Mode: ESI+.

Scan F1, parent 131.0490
71.9296 23
84.0445 16
85.0286 19
85.0478 49
89.9399 11
91.0543 45
95.0492 61
103.0543 999 C8H7+ (loss of CO)
107.9504 16
116.0620 12
125.9612 21
131.0491 286 C9H7O+ (precursor)
Interpretation: The ion is C9H7O+. May be an in-source fragment. Eluted at 8.0 min.

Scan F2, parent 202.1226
72.0811 168 C4H10N+
73.0845 30
85.1012 15
95.0855 84 C7H11+
96.0889 37
103.0543 83 C8H7+ (loss of C5H9NO)
113.0965 27
114.0995 13
131.0492 999 C9H7O+ (loss of C4H9N)
148.0755 17
160.0757 17
184.1697 168
185.1732 180
202.1227 429 C13H16NO+ (precursor)
Interpretation: The ion is C13H16NO+. Eluted at 8.0 min.
Candidates, with the chance of each: N-but-3-enyl-3-phenylprop-2-enamide, C=CCCNC(=O)C=Cc1ccccc1 as [M+H]+ (0.15); 1-Cinnamoylpyrrolidine, O=C(C=Cc1ccccc1)N1CCCC1 as [M+H]+ (0.14); N-(3-hydroxybutyl)-3-phenylprop-2-enamide, CC(O)CCNC(=O)C=Cc1ccccc1 as [M+H-H2O]+ (0.05); not listed (0.66)

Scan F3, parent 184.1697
70.0656 8
72.0811 86 C4H10N+
81.0338 8
81.0701 10
85.0285 11
85.1013 58 C6H13+ (loss of C5H9NO)
86.0601 11
86.0967 12
93.0698 12
95.0856 705 C7H11+ (loss of C4H11NO)
97.0285 36
98.0601 13
110.0602 11
113.0961 209 C7H13O+ (loss of C4H9N)
124.0754 25
130.1227 53 C7H16NO+ (loss of C4H6)
138.0912 31
141.0184 12
142.1227 75 C8H16NO+ (loss of C3H6)
143.0855 9
156.0892 13
156.1021 18
166.0862 29
167.0713 7
184.1697 999 C11H22NO+ (precursor)
Interpretation: Likely formula C11H21NO ([M+H]+, ion C11H22NO+). Eluted at 8.0 min.
Candidates for C11H21NO [M+H]+, with the chance of each: N-(2-methylprop-2-enyl)heptanamide, C=C(C)CNC(=O)CCCCCC (0.29); not listed (0.71)

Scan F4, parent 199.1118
72.0811 44
91.0543 32 C7H7+
111.0805 33 C7H11O+ (loss of C7H4)
115.0542 13
121.0648 182 C8H9O+ (loss of C6H6)
128.0619 38
129.0698 57 C10H9+ (loss of C4H6O)
131.0856 28 C10H11+ (loss of C4H4O)
141.0698 39 C11H9+ (loss of C3H6O)
142.0778 19
143.0856 97 C11H11+ (loss of C3H4O)
145.0648 26 C10H9O+ (loss of C4H6)
155.0855 20 C12H11+ (loss of C2H4O)
156.0935 50 C12H12+•
157.0649 50 C11H9O+ (loss of C3H6)
157.1012 27 C12H13+ (loss of C2H2O)
158.0728 224 C11H10O+•
159.0806 180 C11H11O+ (loss of C3H4)
165.0701 34 C13H9+ (loss of CH6O)
166.0778 61 C13H10+•
169.0648 56 C12H9O+ (loss of C2H6)
171.0805 397 C12H11O+ (loss of C2H4)
171.1168 131 C13H15+ (loss of CO)
181.1012 85 C14H13+ (loss of H2O)
182.1540 44
183.0804 22 C13H11O+ (loss of CH4)
184.0884 317 C13H12O+•
199.1118 999 C14H15O+ (precursor)
Interpretation: The ion is C14H15O+. Eluted at 8.1 min.

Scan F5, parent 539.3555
70.0654 27 C4H8N+
72.0811 115 C4H10N+
84.0446 19 C4H6NO+
86.0965 216 C5H12N+
99.0554 27 C4H7N2O+
100.0393 284 C4H6NO2+
112.0394 37 C5H6NO2+
140.1069 15 C8H14NO+
153.1023 179 C8H13N2O+
154.0863 360 C8H12NO2+
167.1180 248 C9H15N2O+
168.1020 304 C9H14NO2+
171.1128 69 C8H15N2O2+
184.1447 21 C9H18N3O+
185.1286 80 C9H17N2O2+
253.1176 22 C12H17N2O4+
266.1498 48 C13H20N3O3+
267.1335 69 C13H19N2O4+
273.2283 28 C13H29N4O2+
287.2446 15 C14H31N4O2+
337.2234 55 C17H29N4O3+
351.2398 41 C18H31N4O3+
355.2345 43 C17H31N4O4+
369.2500 27 C18H33N4O4+
373.2452 14 C17H33N4O5+
437.2404 18 C21H33N4O6+
521.3445 118 C26H45N6O5+ (loss of H2O)
539.3553 999 C26H47N6O6+ (precursor)
Interpretation: Likely formula C26H46N6O6 ([M+H]+, ion C26H47N6O6+). Class: Lactams. Eluted at 8.1 min.
Candidates for C26H46N6O6 [M+H]+, with the chance of each: O=C1CCC(=O)NCCCCCNC(=O)CCC(=O)NCCCCNC(=O)CCC(=O)NCCCCCN1 (in silico) (0.19); not listed (0.81)

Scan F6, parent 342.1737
70.0291 78 C3H4NO+
70.0655 826 C4H8N+
79.0544 219 C6H7+
81.0700 153 C6H9+
83.0857 142 C6H11+
86.0060 312 C3H4NS+
86.0965 208 C5H12N+
88.0393 129 C3H6NO2+
91.0543 210 C7H7+
93.0699 266 C7H9+
95.0856 178 C7H11+
105.0699 95 C8H9+
107.0856 226 C8H11+
120.0809 121 C8H10N+
128.0165 83 C5H6NOS+
130.0650 84 C9H8N+
132.0115 999 C4H6NO2S+
135.1169 526 C10H15+
171.1380 81 C10H19O2+
174.0219 190 C6H8NO3S+
183.1494 381
198.0586 94 C9H12NO2S+
211.1440 186
278.1010 90
306.0969 176
306.1511 122 C17H24NO2S+ (loss of 2 H2O)
324.1631 478 C17H26NO3S+ (loss of H2O)
342.1733 415 C17H28NO4S+ (precursor)
Interpretation: Level 4: C17H28NO4S+. Eluted at 8.1 min.

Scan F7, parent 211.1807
71.0858 39
72.0811 656 C4H10N+
73.0287 32
81.0700 60 C6H9+
84.0445 63 C4H6NO+
95.0856 301 C7H11+
97.0284 44
97.1013 30
98.0601 163 C5H8NO+
98.9754 124
104.0124 26
110.9754 64
116.9860 65
123.0805 89 C8H11O+ (loss of C4H12N2)
124.1123 30
128.9859 89
140.1071 54 C8H14NO+ (loss of C4H9N)
146.0232 32
146.9967 53
152.1071 316 C9H14NO+ (loss of C3H9N)
155.0283 49
158.9967 58
170.9965 86
177.0070 36
189.0072 82
194.1541 999 C12H20NO+ (loss of NH3)
201.0071 31
211.1806 253 C12H23N2O+ (precursor)
Interpretation: Likely formula C12H22N2O ([M+H]+, ion C12H23N2O+). Eluted at 8.1 min.

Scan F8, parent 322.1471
79.0545 59 C6H7+
81.0700 70 C6H9+
86.0061 138 C3H4NS+
91.0542 95 C7H7+
95.0857 90 C7H11+
105.0701 67 C8H9+
117.0700 74 C9H9+
129.0699 61 C10H9+
130.0653 110 C9H8N+
131.0854 63 C10H11+
132.0114 196 C4H6NO2S+
136.0216 82 C7H6NS+
144.0811 56 C10H10N+
150.0372 98 C8H8NS+
162.0371 214 C9H8NS+
174.0376 61 C10H8NS+
176.0526 116 C10H10NS+
182.0269 61 C8H8NO2S+
188.0526 86 C11H10NS+
196.0431 81 C9H10NO2S+
208.0428 120 C10H10NO2S+
221.0507 55 C11H11NO2S+•
234.0589 70 C12H12NO2S+ (loss of C5H12O)
250.1261 52 C14H20NOS+ (loss of C3H4O2)
258.1309 81 C16H20NS+ (loss of CH2O2 + H2O)
276.1418 124 C16H22NOS+ (loss of CH2O2)
304.1360 206 C17H22NO2S+ (loss of H2O)
322.1471 999 C17H24NO3S+ (precursor)
Interpretation: The ion is C17H24NO3S+. Class: Carboxylic acids and derivatives. Eluted at 8.2 min.

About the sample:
Source: Solanum lycopersicum
Instrument: Q Exactive
Extract: methanol-water (1:1)
Method: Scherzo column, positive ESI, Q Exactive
Material: Mesocarp
Study: Tomato Endophyte Positive Mode
